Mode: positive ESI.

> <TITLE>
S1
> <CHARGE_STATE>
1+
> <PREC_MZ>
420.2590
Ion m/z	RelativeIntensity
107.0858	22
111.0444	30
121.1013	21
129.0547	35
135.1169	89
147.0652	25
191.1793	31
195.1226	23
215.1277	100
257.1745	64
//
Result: Tentative composition C20H38NO8+. Retention time: 9.7 min.
Peaks: 107.0858 C8H11+; 111.0444 C6H7O2+; 121.1013 C9H13+; 129.0547 C6H9O3+; 135.1169 C10H15+; 147.0652 C6H11O4+; 191.1793 C14H23+; 195.1226 C8H19O5+; 215.1277 C11H19O4+; 257.1745 C14H25O4+

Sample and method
MS platform: Q Exactive
Method: C18 reverse phase, Q Exactive
Run type: blank
Dataset: DOM samples from Aruba 2019
Keywords: dissolved organic matter
